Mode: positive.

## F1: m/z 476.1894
235.0959 (100, C13H15O4+), 149.0231 (63, C8H5O3+), 293.1382 (60, C16H21O5+), 207.0641 (51, C11H11O4+), 441.1530 (50, C24H25O8+ loss of H2O + NH3), 401.1220 (31, C21H21O8+ loss of C3H9NO), 383.1140 (26), 373.0903 (22, C19H17O8+), 373.2766 (13), 69.0701 (10, C5H9+), 355.0786 (9), 432.4401 (8), 264.1516 (6), 114.9820 (6)
ID: Likely formula C24H26O9 ([M+NH4]+, ion C24H30NO9+). Observed at 15.1 min.

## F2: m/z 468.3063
184.0729 (100, C5H15NO4P+), 104.1066 (49, C5H14NO+), 468.3075 (10, C22H47NO7P+ precursor), 450.2968 (6, C22H45NO6P+ loss of H2O), 285.2419 (5, C17H33O3+)
ID: Fragments are those of a lysophosphatidylcholine. Mass fits LPC 14:0, C22H46NO7P, as [M+H]+. Observed at 16.3 min.

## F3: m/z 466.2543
325.2367 (100, C19H33O4+), 155.1064 (43, C9H15O2+), 223.2052 (33, C15H27O+), 251.2001 (33, C16H27O2+), 405.2029 (17, C19H34O7P+ loss of C2H7NO), 113.0958 (16, C7H13O+), 141.1272 (13, C9H17O+), 139.1116 (5, C9H15O+), 85.1008 (5, C6H13+), 233.1897 (4, C16H25O+), 155.0100 (4, C3H8O5P+), 121.1009 (4, C9H13+), 294.2425 (4, C18H32NO2+)
ID: Composition C21H41NO8P+; not identified further. Likely class: Glycerophospholipids. Observed at 13.0 min.

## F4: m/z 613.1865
613.1874 (100, C29H34NaO13+ precursor), 555.1824 (14), 527.1143 (7, C24H24NaO12+ loss of C5H10O), 556.1858 (4), 291.0473 (2, C12H12NaO7+), 528.1178 (1), 361.0892 (1, C16H18NaO8+), 511.1573 (1), 321.1320 (1, C17H21O6+), 595.1780 (1, C29H32NaO12+ loss of H2O), 469.1101 (1), 149.0230 (1, C8H5O3+)
ID: Likely formula C29H34O13 ([M+Na]+, ion C29H34NaO13+). Observed at 14.2 min.

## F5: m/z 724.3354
155.0700 (100, C8H11O3+), 69.0331 (87, C4H5O+), 173.0804 (14, C8H13O4+), 259.1171 (13, C12H19O6+), 87.0437 (10, C4H7O2+), 241.1067 (7, C12H17O5+), 191.0912 (6, C8H15O5+), 345.1532 (4, C16H25O8+)
ID: Likely formula C32H50O17 ([M+NH4]+, ion C32H54NO17+). Observed at 15.4 min.
Ranked candidates for C32H50O17 [M+NH4]+: CC(O)CC(=O)OC(C)CC(=O)OC(C)CC(=O)OC(C)CC(=O)OC(C)CC(=O)OC(C)CC(=O)OC(C)CC(=O)OC(C)CC(=O)O (in silico) 0.23; not listed 0.77

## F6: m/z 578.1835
401.1218 (100, C21H21O8+), 383.1113 (81, C21H19O7+), 293.1012 (56, C15H17O6+), 149.0228 (52, C8H5O3+), 337.1270 (36, C17H21O7+), 269.0651 (24, C12H13O7+), 207.0280 (20, C10H7O5+), 217.0854 (19, C13H13O3+), 235.0963 (10, C13H15O4+), 427.1364 (9, C23H23O8+), 193.0485 (8, C10H9O4+), 69.0694 (5, C5H9+), 485.1427 (5, C25H25O10+ loss of C2H7NO3)
ID: Likely formula C27H28O13 ([M+NH4]+, ion C27H32NO13+). Observed at 14.8 min.

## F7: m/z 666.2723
309.0957 (100, C15H17O7+), 323.1500 (72, C20H21NO3+•), 355.0800 (62, C19H15O7+), 207.0646 (62, C11H11O4+), 149.0230 (59, C8H5O3+), 323.1140 (30, C19H17NO4+•), 117.0540 (27, C5H9O3+), 189.0539 (26, C11H9O3+), 193.0485 (23, C10H9O4+), 385.0941 (20), 269.0661 (19), 295.1184 (19, C18H17NO3+•), 443.1338 (18, C23H23O9+), 247.0974 (17)
ID: Composition C32H44NO14+; not identified further. Observed at 15.8 min.

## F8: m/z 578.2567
251.0907 (100, C13H15O5+), 293.1374 (96, C16H21O5+), 193.0489 (45, C10H9O4+), 359.0772 (16), 399.1060 (16), 149.0234 (15, C8H5O3+), 307.1190 (13, C19H17NO3+•), 207.0650 (13, C11H11O4+), 253.1081 (12, C16H15NO2+•), 87.0438 (12, C4H7O2+), 237.0755 (11, C12H13O5+), 379.0996 (11), 429.1192 (10), 279.0849 (9, C14H15O6+)
ID: Likely formula C29H36O11 ([M+NH4]+, ion C29H40NO11+). Observed at 16.2 min.

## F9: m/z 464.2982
446.2896 (100, C26H40NO5+ loss of H2O), 428.2766 (83, C26H38NO4+ loss of 2 H2O), 364.2468 (74, C21H34NO4+), 309.1321 (71, C16H21O6+), 304.1016 (69), 214.1432 (59, C11H20NO3+), 109.1005 (54, C8H13+), 135.1164 (54, C10H15+), 346.2371 (54, C21H32NO3+), 121.1006 (50, C9H13+), 151.1117 (50, C10H15O+), 185.1324 (48, C14H17+), 106.0494 (44, C3H8NO3+), 241.1947 (44, C18H25+)
ID: Composition C26H42NO6+; not identified further. Observed at 15.6 min.

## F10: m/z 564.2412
323.1118 (100, C16H19O7+), 207.0647 (74, C11H11O4+), 149.0226 (39, C8H5O3+), 283.0800 (28, C13H15O7+), 163.0380 (21, C9H7O3+), 355.0776 (17), 189.0544 (16, C11H9O3+), 117.0541 (15, C5H9O3+), 279.0865 (12, C14H15O6+), 193.0496 (11, C10H9O4+), 369.1010 (9), 237.0760 (9), 242.1394 (9), 471.1296 (8)
ID: Likely formula C28H34O11 ([M+NH4]+, ion C28H38NO11+). Observed at 15.5 min.

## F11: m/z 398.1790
115.0750 (100, C6H11O2+), 281.1013 (23, C14H17O6+), 307.1169 (18, C16H19O6+ loss of C3H9NO2), 97.0644 (18, C6H9O+), 249.0751 (7, C13H13O5+)
ID: Likely formula C19H24O8 ([M+NH4]+, ion C19H28NO8+). Observed at 13.1 min.

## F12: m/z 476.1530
401.1222 (100, C21H21O8+ loss of C2H5NO2), 149.0231 (92, C8H5O3+), 383.1116 (89, C21H19O7+ loss of C2H7NO3), 235.0959 (83, C13H15O4+), 293.1014 (55, C15H17O6+), 207.0285 (22, C10H7O5+), 217.0854 (16, C13H13O3+), 69.0696 (10, C5H9+), 253.1068 (4, C13H17O5+)
ID: Likely formula C23H22O10 ([M+NH4]+, ion C23H26NO10+). Observed at 14.5 min.

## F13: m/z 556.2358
321.1684 (100, C18H25O5+), 235.0956 (29, C13H15O4+), 253.1062 (11, C13H17O5+), 103.0385 (7, C4H7O3+), 149.0230 (7, C8H5O3+), 167.0330 (5, C8H7O4+), 217.0854 (5, C13H13O3+)
ID: Tentative composition C26H38NO12+. Observed at 14.8 min.

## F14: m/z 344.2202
344.2209 (100, C21H30NO3+ precursor), 188.1064 (45, C12H14NO+), 160.1116 (12, C11H14N+), 212.1063 (3, C14H14NO+)
ID: Likely formula C21H29NO3 ([M+H]+, ion C21H30NO3+). Observed at 14.7 min.

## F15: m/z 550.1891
193.0491 (100, C10H9O4+), 149.0229 (92, C8H5O3+), 309.0962 (85, C15H17O7+), 207.0647 (67, C11H11O4+), 385.0904 (61, C20H17O8+), 443.1338 (49, C23H23O9+), 355.0800 (33, C19H15O7+), 279.0857 (32, C14H15O6+), 341.0649 (32, C18H13O7+), 323.1106 (27, C16H19O7+), 269.0650 (21, C12H13O7+), 403.1007 (16, C20H19O9+), 189.0544 (15, C11H9O3+), 249.1335 (12)
ID: Composition C26H32NO12+; not identified further. Observed at 13.4 min.

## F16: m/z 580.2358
295.1169 (100, C15H19O6+), 251.0909 (85, C13H15O5+), 193.0490 (46, C10H9O4+), 385.0897 (23), 429.1177 (22), 149.0227 (21, C8H5O3+), 359.0744 (9, C18H15O8+), 580.2355 (9, C28H38NO12+ precursor), 237.0753 (9, C12H13O5+), 443.1286 (9), 281.1018 (8, C14H17O6+), 399.1057 (8), 189.0550 (8, C11H9O3+), 207.0652 (8, C11H11O4+)
ID: Likely formula C28H34O12 ([M+NH4]+, ion C28H38NO12+). Observed at 13.4 min.

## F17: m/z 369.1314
369.1324 (100, C21H21O6+ precursor), 337.1064 (26, C20H17O5+ loss of CH4O), 277.0853 (17, C18H13O3+ loss of C3H8O3), 340.1297 (12, C20H20O5+•), 296.1038 (10, C18H16O4+•), 249.0904 (9, C17H13O2+), 309.1115 (9, C19H17O4+ loss of C2H4O2), 305.0802 (8, C19H13O4+ loss of C2H8O2), 151.0387 (6, C8H7O3+), 248.1037 (5, C14H16O4+•), 281.1165 (5, C18H17O3+ loss of C3H4O3), 341.1375 (5, C20H21O5+ loss of CO), 339.1218 (4, C20H19O5+ loss of CH2O), 307.0958 (3, C19H15O4+ loss of C2H6O2)
ID: Likely formula C21H20O6 ([M+H]+, ion C21H21O6+). Observed at 14.5 min.

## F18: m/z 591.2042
149.0230 (100, C8H5O3+), 193.0490 (59, C10H9O4+), 323.1479 (44, C17H23O6+), 217.0854 (38, C13H13O3+), 337.1272 (34, C17H21O7+), 385.0908 (33, C20H17O8+), 401.1218 (28, C21H21O8+), 269.0652 (23, C12H13O7+), 383.1116 (21, C21H19O7+), 471.1644 (21, C25H27O9+), 341.0649 (19, C18H13O7+), 427.1373 (17, C23H23O8+), 255.0856 (17, C12H15O6+), 261.1111 (12, C15H17O4+)
ID: Composition C29H35O13+; not identified further. Observed at 14.6 min.

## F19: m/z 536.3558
104.1067 (100, C5H14NO+), 536.3575 (98, C30H50NO7+ precursor), 132.1017 (35, C6H14NO2+), 178.1072 (12, C7H16NO4+)
ID: C30H50NO7+ fits the precursor and fragments; [M+H]+ of C30H49NO7. Structure not assigned. Observed at 15.7 min.

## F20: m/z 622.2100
337.1272 (100, C17H21O7+), 401.1218 (95, C21H21O8+), 383.1113 (85, C21H19O7+), 149.0229 (55, C8H5O3+), 269.0648 (46, C12H13O7+), 427.1373 (25, C23H23O8+), 217.0850 (25, C13H13O3+), 193.0489 (14, C10H9O4+), 235.0956 (13, C13H15O4+), 529.1708 (5, C27H29O11+ loss of C2H7NO3), 69.0695 (5, C5H9+)
ID: Likely formula C29H32O14 ([M+NH4]+, ion C29H36NO14+). Observed at 14.7 min.

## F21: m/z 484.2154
149.0229 (100, C8H5O3+), 377.1221 (100), 283.0802 (98, C13H15O7+), 117.0542 (97, C5H9O3+), 185.0804 (91, C9H13O4+), 163.0387 (90, C9H7O3+), 235.0960 (58, C13H15O4+), 351.1438 (35, C18H23O7+), 69.0695 (33, C5H9+), 351.1073 (29, C17H19O8+), 249.1118 (28, C14H17O4+), 207.0647 (25, C11H11O4+), 101.0593 (19, C5H9O2+), 193.0498 (14, C10H9O4+)
ID: Likely formula C23H30O10 ([M+NH4]+, ion C23H34NO10+). Observed at 14.6 min.

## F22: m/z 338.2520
171.1376 (100, C10H19O2+), 292.2257 (10), 320.1268 (4), 321.1705 (4)
ID: Likely formula C16H32O6 ([M+NH4]+, ion C16H36NO6+). Likely class: Fatty Acyls. Observed at 13.6 min.
Ranked candidates for C16H32O6 [M+NH4]+: 2-[2-[2-(2-hydroxyethoxy)ethoxy]ethoxy]ethyl octanoate, CCCCCCCC(=O)OCCOCCOCCOCCO 0.15; not listed 0.85

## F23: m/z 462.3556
462.3567 (100, C28H48NO4+ precursor), 312.2162 (74, C17H30NO4+), 444.3462 (36, C28H46NO3+ loss of H2O), 388.3200 (15, C25H42NO2+ loss of C3H6O2), 238.1797 (15, C14H24NO2+), 370.3094 (10, C25H40NO+ loss of C3H8O3), 156.1015 (9, C8H14NO2+), 294.2057 (9, C17H28NO3+), 284.2217 (6, C16H30NO3+), 135.1165 (5, C10H15+), 426.3364 (5, C28H44NO2+ loss of 2 H2O), 235.0956 (4, C13H15O4+), 95.0852 (3, C7H11+), 161.1320 (3, C12H17+)
ID: Composition C28H48NO4+; not identified further. Observed at 14.1 min.

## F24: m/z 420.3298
195.1221 (100, C8H19O5+), 135.1164 (55, C10H15+), 153.1270 (25, C10H17O+), 133.0856 (21), 89.0592 (20), 95.0851 (20, C7H11+), 191.1789 (17, C14H23+), 109.1008 (15, C8H13+), 121.1009 (12, C9H13+), 209.1893 (11, C14H25O+), 107.0851 (9, C8H11+), 177.1115 (7), 83.0850 (6, C6H11+), 151.0960 (5, C6H15O4+)
ID: Likely formula C22H42O6 ([M+NH4]+, ion C22H46NO6+). Observed at 16.2 min.

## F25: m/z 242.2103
242.2110 (100, C14H28NO2+ precursor), 210.1848 (16, C13H24NO+ loss of CH4O), 225.1845 (10, C14H25O2+ loss of NH3), 175.1479 (7, C13H19+ loss of CH9NO2), 109.1008 (5, C8H13+), 95.0852 (5, C7H11+), 193.1581 (3, C13H21O+ loss of CH7NO), 133.1008 (3, C10H13+), 71.0488 (3, C4H7O+), 81.0695 (3, C6H9+), 192.1740 (2, C13H22N+ loss of CH6O2), 83.0851 (2, C6H11+), 119.0852 (2, C9H11+), 93.0695 (2, C7H9+)
ID: Composition C14H28NO2+; not identified further. Observed at 14.7 min.

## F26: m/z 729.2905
367.1355 (100, C16H24NaO8+), 281.0989 (72, C12H18NaO6+), 453.1720 (64, C20H30NaO10+), 385.1460 (49, C16H26NaO9+), 471.1825 (35, C20H32NaO11+), 539.2084 (33, C24H36NaO12+), 299.1092 (25, C12H20NaO7+), 729.2911 (22, C32H50NaO17+ precursor), 557.2191 (17), 195.0624 (15, C8H12NaO4+), 625.2454 (11), 213.0728 (9, C8H14NaO5+), 643.2568 (7)
ID: Likely formula C32H50O17 ([M+Na]+, ion C32H50NaO17+). Likely class: Carboxylic acids and derivatives. Observed at 15.4 min.
Ranked candidates for C32H50O17 [M+Na]+: CC(O)CC(=O)OC(C)CC(=O)OC(C)CC(=O)OC(C)CC(=O)OC(C)CC(=O)OC(C)CC(=O)OC(C)CC(=O)OC(C)CC(=O)O (in silico) 0.23; not listed 0.77

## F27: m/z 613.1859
613.1864 (100, C29H34NaO13+ precursor), 555.1819 (13, C27H32NaO11+ loss of C2H2O2), 323.1474 (5, C17H23O6+), 556.1855 (3), 291.0464 (2, C12H12NaO7+), 511.1566 (1), 359.1091 (1, C17H20NaO7+), 389.1202 (1, C18H22NaO8+), 193.0488 (1, C10H9O4+), 337.1279 (1, C17H21O7+), 525.1340 (1, C25H26NaO11+ loss of C4H8O2), 217.0868 (1), 541.1718 (1), 345.1322 (1, C19H21O6+)
ID: Likely formula C29H34O13 ([M+Na]+, ion C29H34NaO13+). Observed at 14.6 min.

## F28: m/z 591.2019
591.2030 (100, C27H36NaO13+ precursor), 475.1199 (42, C21H24NaO11+), 377.1198 (19, C17H22NaO8+), 337.1273 (13, C17H21O7+), 533.1971 (7, C25H34NaO11+ loss of C2H2O2), 389.1197 (6, C18H22NaO8+), 519.1829 (4), 269.0650 (3, C12H13O7+), 255.0831 (3, C10H16NaO6+), 359.1091 (3, C17H20NaO7+), 417.1141 (3, C19H22NaO9+), 217.0855 (2, C13H13O3+), 505.1302 (2, C22H26NaO12+ loss of C5H10O), 461.1408 (2, C21H26NaO10+)
ID: Likely formula C27H36O13 ([M+Na]+, ion C27H36NaO13+). Observed at 14.0 min.

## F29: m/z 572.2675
131.0700 (100, C6H11O3+), 59.0488 (24, C3H7O+), 117.0906 (21, C6H13O2+), 103.0750 (7, C5H11O2+), 323.1481 (5, C17H23O6+), 175.1322 (5, C9H19O3+), 193.0496 (4, C10H9O4+), 189.1116 (4, C9H17O4+), 115.0752 (4, C6H11O2+)
ID: Likely formula C27H38O12 ([M+NH4]+, ion C27H42NO12+). Observed at 13.8 min.

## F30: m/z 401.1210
149.0230 (100, C8H5O3+), 235.0960 (50, C13H15O4+), 69.0696 (12, C5H9+), 401.1204 (10, C21H21O8+ precursor), 383.1126 (9, C21H19O7+ loss of H2O), 217.0859 (9, C13H13O3+)
ID: Composition C21H21O8+; not identified further. Observed at 14.0 min.

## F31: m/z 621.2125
621.2125 (100, C28H38NaO14+ precursor), 255.0835 (91, C10H16NaO6+), 505.1303 (61, C22H26NaO12+), 389.1199 (37, C18H22NaO8+), 407.1300 (30, C18H24NaO9+), 353.1561 (25, C16H26NaO7+), 149.0231 (12, C8H5O3+), 385.0916 (10), 241.0311 (8, C8H10NaO7+), 157.0831 (7, C6H14NaO3+), 563.2090 (7), 295.0813 (6, C14H15O7+), 403.1719 (6, C20H28NaO7+), 341.0644 (6, C18H13O7+)
ID: Likely formula C28H38O14 ([M+Na]+, ion C28H38NaO14+). Likely class: Carboxylic acids and derivatives. Observed at 13.5 min.

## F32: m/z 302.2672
302.2681 (100, C17H36NO3+ precursor), 198.1847 (40, C12H24NO+), 59.0488 (11, C3H7O+), 246.2057 (9, C13H28NO3+ loss of C4H8), 140.1430 (8, C9H18N+), 146.1171 (7, C7H16NO2+), 214.2159 (7, C13H28NO+ loss of C4H8O2), 158.1536 (4, C9H20NO+), 228.1952 (2, C13H26NO2+ loss of C4H10O), 156.1379 (2, C9H18NO+), 128.1065 (2, C7H14NO+)
ID: Composition C17H36NO3+; not identified further. Observed at 12.7 min.

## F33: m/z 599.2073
599.2078 (100, C29H36NaO12+ precursor), 375.1401 (19, C18H24NaO7+), 277.0675 (16, C12H14NaO6+), 483.1241 (12, C23H24NaO10+), 541.1658 (9, C26H30NaO11+ loss of C3H6O), 117.0542 (5, C5H9O3+), 149.0226 (3, C8H5O3+), 345.1297 (2, C17H22NaO6+), 207.0647 (2, C11H11O4+), 59.0489 (2, C3H7O+), 323.1495 (1), 309.0972 (1), 235.0957 (1, C13H15O4+), 305.0994 (1, C14H18NaO6+)
ID: Likely formula C29H36O12 ([M+Na]+, ion C29H36NaO12+). Observed at 14.3 min.

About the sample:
Source given for the study: environmental samples
MS platform: LTQ Orbitrap Elite
Extract: solid phase extraction, PPL 200 mg
Material: bulk seawater dissolved organic matter
Study: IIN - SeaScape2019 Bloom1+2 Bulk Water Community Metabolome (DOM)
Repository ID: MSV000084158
